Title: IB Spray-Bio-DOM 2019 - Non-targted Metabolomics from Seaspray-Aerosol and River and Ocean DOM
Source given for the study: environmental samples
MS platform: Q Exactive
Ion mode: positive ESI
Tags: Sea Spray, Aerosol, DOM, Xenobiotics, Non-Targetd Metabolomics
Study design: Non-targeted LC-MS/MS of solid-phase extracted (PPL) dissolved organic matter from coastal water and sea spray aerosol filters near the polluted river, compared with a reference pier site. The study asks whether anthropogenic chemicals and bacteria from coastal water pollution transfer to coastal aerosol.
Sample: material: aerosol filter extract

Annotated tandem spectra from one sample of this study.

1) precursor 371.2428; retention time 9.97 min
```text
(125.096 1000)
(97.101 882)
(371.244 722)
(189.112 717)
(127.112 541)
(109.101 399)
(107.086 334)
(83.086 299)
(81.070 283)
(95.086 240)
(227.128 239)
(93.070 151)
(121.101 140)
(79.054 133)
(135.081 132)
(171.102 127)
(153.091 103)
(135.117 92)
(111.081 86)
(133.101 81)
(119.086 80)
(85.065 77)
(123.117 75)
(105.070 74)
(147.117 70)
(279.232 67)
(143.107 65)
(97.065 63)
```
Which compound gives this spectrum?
Best ion formula, uncertain: C20H35O6+. Estimated probability 0.88.
Annotated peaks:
- m/z 371.244 C20H35O6+ (precursor)
- m/z 279.232 C18H31O2+ loss of C2H4O4
- m/z 227.128 C12H19O4+ loss of C8H16O2
- m/z 189.112 C9H17O4+ loss of C11H18O2
- m/z 171.102 C9H15O3+
- m/z 153.091 C9H13O2+
- m/z 147.117 C11H15+
- m/z 143.107 C8H15O2+
- m/z 135.117 C10H15+
- m/z 135.081 C9H11O+
- m/z 127.112 C8H15O+
- m/z 125.096 C8H13O+
- m/z 123.117 C9H15+
- m/z 119.086 C9H11+
- m/z 111.081 C7H11O+
- m/z 109.101 C8H13+
- m/z 107.086 C8H11+
- m/z 105.070 C8H9+
- m/z 97.101 C7H13+
- m/z 97.065 C6H9O+
- m/z 95.086 C7H11+
- m/z 93.070 C7H9+
- m/z 85.065 C5H9O+
- m/z 83.086 C6H11+
- m/z 81.070 C6H9+
- m/z 79.054 C6H7+

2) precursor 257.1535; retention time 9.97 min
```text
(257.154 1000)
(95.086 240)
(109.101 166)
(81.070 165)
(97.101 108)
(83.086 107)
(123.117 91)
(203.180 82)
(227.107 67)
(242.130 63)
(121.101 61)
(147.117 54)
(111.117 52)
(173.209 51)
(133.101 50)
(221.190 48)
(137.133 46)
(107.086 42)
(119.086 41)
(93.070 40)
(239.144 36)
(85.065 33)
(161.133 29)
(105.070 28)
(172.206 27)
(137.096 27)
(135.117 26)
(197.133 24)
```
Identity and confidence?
Composition C17H21O2+; not identified further. Estimated probability 0.99.
Annotated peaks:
- m/z 257.154 C17H21O2+ (precursor)
- m/z 242.130 C16H18O2+•
- m/z 239.144 C17H19O+ loss of H2O
- m/z 227.107 C15H15O2+ loss of C2H6
- m/z 197.133 C15H17+ loss of C2H4O2
- m/z 161.133 C12H17+ loss of C5H4O2
- m/z 147.117 C11H15+ loss of C6H6O2
- m/z 137.133 C10H17+ loss of C7H4O2
- m/z 137.096 C9H13O+ loss of C8H8O
- m/z 135.117 C10H15+ loss of C7H6O2
- m/z 123.117 C9H15+ loss of C8H6O2
- m/z 119.086 C9H11+ loss of C8H10O2
- m/z 111.117 C8H15+ loss of C9H6O2
- m/z 109.101 C8H13+ loss of C9H8O2
- m/z 107.086 C8H11+ loss of C9H10O2
- m/z 105.070 C8H9+ loss of C9H12O2
- m/z 97.101 C7H13+ loss of C10H8O2
- m/z 95.086 C7H11+ loss of C10H10O2
- m/z 93.070 C7H9+ loss of C10H12O2
- m/z 85.065 C5H9O+ loss of C12H12O
- m/z 83.086 C6H11+ loss of C11H10O2
- m/z 81.070 C6H9+ loss of C11H12O2

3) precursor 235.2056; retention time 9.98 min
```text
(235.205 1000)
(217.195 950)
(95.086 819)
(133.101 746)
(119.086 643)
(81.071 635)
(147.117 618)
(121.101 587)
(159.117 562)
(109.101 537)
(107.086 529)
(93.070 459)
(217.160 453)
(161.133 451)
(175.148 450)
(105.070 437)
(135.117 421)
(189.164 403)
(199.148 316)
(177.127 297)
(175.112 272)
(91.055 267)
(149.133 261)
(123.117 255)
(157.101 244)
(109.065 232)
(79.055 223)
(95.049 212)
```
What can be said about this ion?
Composition C16H27O+; not identified further. Estimated probability 0.99.
Annotated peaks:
- m/z 235.205 C16H27O+ (precursor)
- m/z 217.195 C16H25+ loss of H2O
- m/z 189.164 C14H21+ loss of C2H6O
- m/z 177.127 C12H17O+ loss of C4H10
- m/z 175.148 C13H19+ loss of C3H8O
- m/z 161.133 C12H17+ loss of C4H10O
- m/z 149.133 C11H17+ loss of C5H10O
- m/z 147.117 C11H15+ loss of C5H12O
- m/z 135.117 C10H15+ loss of C6H12O
- m/z 123.117 C9H15+ loss of C7H12O
- m/z 119.086 C9H11+ loss of C7H16O
- m/z 109.101 C8H13+ loss of C8H14O
- m/z 109.065 C7H9O+ loss of C9H18
- m/z 107.086 C8H11+ loss of C8H16O
- m/z 105.070 C8H9+ loss of C8H18O
- m/z 95.086 C7H11+ loss of C9H16O
- m/z 95.049 C6H7O+ loss of C10H20
- m/z 93.070 C7H9+ loss of C9H18O
- m/z 91.055 C7H7+ loss of C9H20O

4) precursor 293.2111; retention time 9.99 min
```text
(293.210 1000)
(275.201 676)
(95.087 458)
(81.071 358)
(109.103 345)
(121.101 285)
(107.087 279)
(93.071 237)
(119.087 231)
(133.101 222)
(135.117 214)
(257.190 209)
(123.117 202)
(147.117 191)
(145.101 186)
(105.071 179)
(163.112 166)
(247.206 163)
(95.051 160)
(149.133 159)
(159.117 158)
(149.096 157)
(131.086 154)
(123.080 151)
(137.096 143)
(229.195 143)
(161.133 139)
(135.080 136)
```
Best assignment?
Composition C18H29O3+; not identified further. Likely class: Fatty Acyls. Estimated probability 1.00.
Annotated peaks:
- m/z 293.210 C18H29O3+ (precursor)
- m/z 275.201 C18H27O2+ loss of H2O
- m/z 257.190 C18H25O+ loss of 2 H2O
- m/z 247.206 C17H27O+ loss of CH2O2
- m/z 229.195 C17H25+ loss of CH2O2 + H2O
- m/z 163.112 C11H15O+ loss of C7H14O2
- m/z 161.133 C12H17+ loss of C6H12O3
- m/z 159.117 C12H15+ loss of C6H14O3
- m/z 149.133 C11H17+ loss of C7H12O3
- m/z 149.096 C10H13O+ loss of C8H16O2
- m/z 147.117 C11H15+ loss of C7H14O3
- m/z 145.101 C11H13+ loss of C7H16O3
- m/z 137.096 C9H13O+ loss of C9H16O2
- m/z 135.117 C10H15+ loss of C8H14O3
- m/z 135.080 C9H11O+ loss of C9H18O2
- m/z 131.086 C10H11+ loss of C8H18O3
- m/z 123.117 C9H15+ loss of C9H14O3

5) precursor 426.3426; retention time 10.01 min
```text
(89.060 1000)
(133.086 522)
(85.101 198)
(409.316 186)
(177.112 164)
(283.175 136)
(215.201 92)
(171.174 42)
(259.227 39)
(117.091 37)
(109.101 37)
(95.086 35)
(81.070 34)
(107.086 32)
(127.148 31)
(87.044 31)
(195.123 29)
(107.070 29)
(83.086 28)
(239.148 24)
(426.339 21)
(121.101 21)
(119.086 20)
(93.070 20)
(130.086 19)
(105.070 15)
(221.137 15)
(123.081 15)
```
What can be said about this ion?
Ion C21H48NO7+, likely [M+NH4]+ of C21H44O7; structure open. Likely class: Organooxygen compounds. Estimated probability 0.99.
Structure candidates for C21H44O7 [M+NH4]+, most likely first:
- CCCCCCCCCOCCOCCOCCOCCOCCOCCO: 49%
- not listed: 51%
Annotated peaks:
- m/z 426.339 C21H48NO7+ (precursor)
- m/z 409.316 C21H45O7+ loss of NH3
- m/z 283.175 C12H27O7+ loss of C9H21N
- m/z 215.201 C13H27O2+
- m/z 177.112 C8H17O4+
- m/z 171.174 C11H23O+
- m/z 89.060 C4H9O2+
- m/z 85.101 C6H13+

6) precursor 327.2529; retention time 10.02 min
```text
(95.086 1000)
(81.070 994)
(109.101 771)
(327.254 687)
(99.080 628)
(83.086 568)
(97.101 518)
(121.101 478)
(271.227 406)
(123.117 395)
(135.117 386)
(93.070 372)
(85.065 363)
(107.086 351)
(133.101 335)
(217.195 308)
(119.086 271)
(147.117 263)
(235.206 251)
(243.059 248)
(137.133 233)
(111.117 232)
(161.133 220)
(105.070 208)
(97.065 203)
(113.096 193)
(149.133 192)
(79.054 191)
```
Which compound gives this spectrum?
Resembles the [M+H-H2O]+ spectrum of FA 18:1;O2 (m/z 297.2424); the precursor differs by +CH2O. Ion formula C19H35O4+. The link is tentative.
Annotated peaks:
- m/z 327.254 C19H35O4+ (precursor)
- m/z 161.133 C12H17+ loss of C7H18O4
- m/z 149.133 C11H17+ loss of C8H18O4
- m/z 147.117 C11H15+ loss of C8H20O4
- m/z 137.133 C10H17+ loss of C9H18O4
- m/z 135.117 C10H15+ loss of C9H20O4
- m/z 123.117 C9H15+
- m/z 119.086 C9H11+
- m/z 113.096 C7H13O+
- m/z 111.117 C8H15+
- m/z 109.101 C8H13+
- m/z 107.086 C8H11+
- m/z 105.070 C8H9+
- m/z 99.080 C6H11O+
- m/z 97.101 C7H13+
- m/z 97.065 C6H9O+
- m/z 95.086 C7H11+
- m/z 93.070 C7H9+
- m/z 85.065 C5H9O+
- m/z 83.086 C6H11+
- m/z 81.070 C6H9+
- m/z 79.054 C6H7+

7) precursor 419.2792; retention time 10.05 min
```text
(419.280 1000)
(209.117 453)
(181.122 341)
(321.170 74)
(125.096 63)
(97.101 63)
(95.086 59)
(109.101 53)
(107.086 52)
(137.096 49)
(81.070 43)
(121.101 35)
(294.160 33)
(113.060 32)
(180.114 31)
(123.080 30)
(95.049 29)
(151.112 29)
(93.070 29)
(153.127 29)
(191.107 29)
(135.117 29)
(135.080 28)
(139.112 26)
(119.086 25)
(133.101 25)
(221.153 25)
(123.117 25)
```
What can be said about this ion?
Composition C25H39O5+; not identified further. Likely class: Prenol lipids. Estimated probability 1.00.
Annotated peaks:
- m/z 419.280 C25H39O5+ (precursor)
- m/z 321.170 C18H25O5+ loss of C7H14
- m/z 221.153 C14H21O2+ loss of C11H18O3
- m/z 209.117 C12H17O3+
- m/z 191.107 C12H15O2+
- m/z 181.122 C11H17O2+
- m/z 153.127 C10H17O+
- m/z 151.112 C10H15O+
- m/z 139.112 C9H15O+
- m/z 137.096 C9H13O+
- m/z 135.117 C10H15+
- m/z 135.080 C9H11O+
- m/z 125.096 C8H13O+
- m/z 123.117 C9H15+
- m/z 119.086 C9H11+
- m/z 113.060 C6H9O2+
- m/z 109.101 C8H13+
- m/z 107.086 C8H11+
- m/z 97.101 C7H13+
- m/z 95.086 C7H11+
- m/z 95.049 C6H7O+
- m/z 93.070 C7H9+
- m/z 81.070 C6H9+

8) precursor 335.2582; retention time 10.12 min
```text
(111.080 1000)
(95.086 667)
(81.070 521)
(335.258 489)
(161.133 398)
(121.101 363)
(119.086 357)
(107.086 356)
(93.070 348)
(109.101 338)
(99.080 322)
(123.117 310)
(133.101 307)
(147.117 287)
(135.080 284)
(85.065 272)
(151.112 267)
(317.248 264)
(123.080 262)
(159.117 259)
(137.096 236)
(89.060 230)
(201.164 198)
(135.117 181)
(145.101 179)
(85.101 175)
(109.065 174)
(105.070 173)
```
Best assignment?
Composition C21H35O3+; not identified further. Possibly formed in the source. Estimated probability 1.00.
Annotated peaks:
- m/z 335.258 C21H35O3+ (precursor)
- m/z 317.248 C21H33O2+ loss of H2O
- m/z 201.164 C15H21+ loss of C6H14O3
- m/z 161.133 C12H17+ loss of C9H18O3
- m/z 159.117 C12H15+ loss of C9H20O3
- m/z 151.112 C10H15O+ loss of C11H20O2
- m/z 147.117 C11H15+ loss of C10H20O3
- m/z 145.101 C11H13+ loss of C10H22O3
- m/z 137.096 C9H13O+ loss of C12H22O2
- m/z 135.117 C10H15+
- m/z 135.080 C9H11O+
- m/z 123.117 C9H15+
- m/z 119.086 C9H11+
- m/z 111.080 C7H11O+
- m/z 109.101 C8H13+
- m/z 109.065 C7H9O+
- m/z 107.086 C8H11+
- m/z 105.070 C8H9+
- m/z 99.080 C6H11O+
- m/z 95.086 C7H11+
- m/z 93.070 C7H9+
- m/z 85.101 C6H13+
- m/z 85.065 C5H9O+
- m/z 81.070 C6H9+

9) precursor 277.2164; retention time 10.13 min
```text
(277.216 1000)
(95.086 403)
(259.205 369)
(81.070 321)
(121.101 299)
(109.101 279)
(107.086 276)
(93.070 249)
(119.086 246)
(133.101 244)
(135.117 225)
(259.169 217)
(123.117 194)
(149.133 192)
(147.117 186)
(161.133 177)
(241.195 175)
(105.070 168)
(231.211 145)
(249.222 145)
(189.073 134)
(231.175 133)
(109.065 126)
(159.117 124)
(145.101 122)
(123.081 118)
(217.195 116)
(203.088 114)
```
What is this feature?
Composition C18H29O2+; not identified further. Estimated probability 1.00.
Annotated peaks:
- m/z 277.216 C18H29O2+ (precursor)
- m/z 259.205 C18H27O+ loss of H2O
- m/z 249.222 C17H29O+ loss of CO
- m/z 241.195 C18H25+ loss of 2 H2O
- m/z 231.211 C17H27+ loss of CH2O2
- m/z 231.175 C16H23O+ loss of C2H6O
- m/z 217.195 C16H25+ loss of C2H4O2
- m/z 161.133 C12H17+ loss of C6H12O2
- m/z 159.117 C12H15+ loss of C6H14O2
- m/z 149.133 C11H17+ loss of C7H12O2
- m/z 147.117 C11H15+ loss of C7H14O2
- m/z 145.101 C11H13+ loss of C7H16O2
- m/z 135.117 C10H15+ loss of C8H14O2
- m/z 123.117 C9H15+ loss of C9H14O2
- m/z 119.086 C9H11+ loss of C9H18O2
- m/z 109.101 C8H13+ loss of C10H16O2
- m/z 109.065 C7H9O+ loss of C11H20O
- m/z 107.086 C8H11+ loss of C10H18O2
- m/z 105.070 C8H9+ loss of C10H20O2
- m/z 95.086 C7H11+ loss of C11H18O2
- m/z 93.070 C7H9+ loss of C11H20O2
- m/z 81.070 C6H9+ loss of C12H20O2

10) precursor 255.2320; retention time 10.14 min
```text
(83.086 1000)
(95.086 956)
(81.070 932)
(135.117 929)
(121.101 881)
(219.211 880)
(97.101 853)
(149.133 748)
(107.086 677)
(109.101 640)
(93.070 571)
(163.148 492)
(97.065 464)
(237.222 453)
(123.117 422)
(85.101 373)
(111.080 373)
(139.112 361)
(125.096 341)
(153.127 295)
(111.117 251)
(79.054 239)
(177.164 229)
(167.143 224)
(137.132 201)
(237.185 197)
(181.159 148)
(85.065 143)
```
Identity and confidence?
Composition C16H31O2+; not identified further. Likely class: Fatty Acyls. Estimated probability 1.00.
Annotated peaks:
- m/z 237.222 C16H29O+ loss of H2O
- m/z 219.211 C16H27+ loss of 2 H2O
- m/z 181.159 C12H21O+ loss of C4H10O
- m/z 177.164 C13H21+ loss of C3H10O2
- m/z 167.143 C11H19O+ loss of C5H12O
- m/z 153.127 C10H17O+ loss of C6H14O
- m/z 139.112 C9H15O+ loss of C7H16O
- m/z 137.132 C10H17+ loss of C6H14O2
- m/z 135.117 C10H15+ loss of C6H16O2
- m/z 125.096 C8H13O+ loss of C8H18O
- m/z 123.117 C9H15+ loss of C7H16O2
- m/z 111.117 C8H15+ loss of C8H16O2
- m/z 111.080 C7H11O+ loss of C9H20O
- m/z 109.101 C8H13+ loss of C8H18O2
- m/z 107.086 C8H11+ loss of C8H20O2
- m/z 97.101 C7H13+ loss of C9H18O2
- m/z 97.065 C6H9O+ loss of C10H22O
- m/z 95.086 C7H11+ loss of C9H20O2
- m/z 93.070 C7H9+ loss of C9H22O2
- m/z 85.101 C6H13+ loss of C10H18O2
- m/z 85.065 C5H9O+ loss of C11H22O
- m/z 83.086 C6H11+ loss of C10H20O2
- m/z 81.070 C6H9+ loss of C10H22O2
- m/z 79.054 C6H7+ loss of C10H24O2

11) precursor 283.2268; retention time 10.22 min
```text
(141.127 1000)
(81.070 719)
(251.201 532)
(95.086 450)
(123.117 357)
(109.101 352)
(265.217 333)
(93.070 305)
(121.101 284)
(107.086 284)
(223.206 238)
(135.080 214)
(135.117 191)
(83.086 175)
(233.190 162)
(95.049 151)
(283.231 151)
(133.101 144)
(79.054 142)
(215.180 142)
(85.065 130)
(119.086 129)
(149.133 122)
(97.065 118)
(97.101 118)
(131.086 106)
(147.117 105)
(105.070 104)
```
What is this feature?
Composition C17H31O3+; not identified further. Estimated probability 0.96.
Annotated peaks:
- m/z 265.217 C17H29O2+ loss of H2O
- m/z 251.201 C16H27O2+ loss of CH4O
- m/z 233.190 C16H25O+ loss of CH6O2
- m/z 223.206 C15H27O+ loss of C2H4O2
- m/z 215.180 C16H23+ loss of CH8O3
- m/z 149.133 C11H17+ loss of C6H14O3
- m/z 147.117 C11H15+ loss of C6H16O3
- m/z 141.127 C9H17O+ loss of C8H14O2
- m/z 135.117 C10H15+ loss of C7H16O3
- m/z 135.080 C9H11O+ loss of C8H20O2
- m/z 131.086 C10H11+ loss of C7H20O3
- m/z 123.117 C9H15+ loss of C8H16O3
- m/z 119.086 C9H11+ loss of C8H20O3
- m/z 109.101 C8H13+ loss of C9H18O3
- m/z 107.086 C8H11+ loss of C9H20O3
- m/z 105.070 C8H9+ loss of C9H22O3
- m/z 97.101 C7H13+ loss of C10H18O3
- m/z 97.065 C6H9O+ loss of C11H22O2
- m/z 95.086 C7H11+ loss of C10H20O3
- m/z 95.049 C6H7O+ loss of C11H24O2
- m/z 93.070 C7H9+ loss of C10H22O3
- m/z 85.065 C5H9O+ loss of C12H22O2
- m/z 83.086 C6H11+
- m/z 81.070 C6H9+
- m/z 79.054 C6H7+

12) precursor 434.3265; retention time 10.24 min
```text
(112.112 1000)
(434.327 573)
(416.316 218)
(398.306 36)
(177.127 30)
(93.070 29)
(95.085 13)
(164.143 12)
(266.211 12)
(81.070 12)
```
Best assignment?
Composition C26H44NO4+; not identified further. Likely class: Steroids and steroid derivatives. Estimated probability 1.00.
Annotated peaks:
- m/z 434.327 C26H44NO4+ (precursor)
- m/z 416.316 C26H42NO3+ loss of H2O
- m/z 112.112 C7H14N+
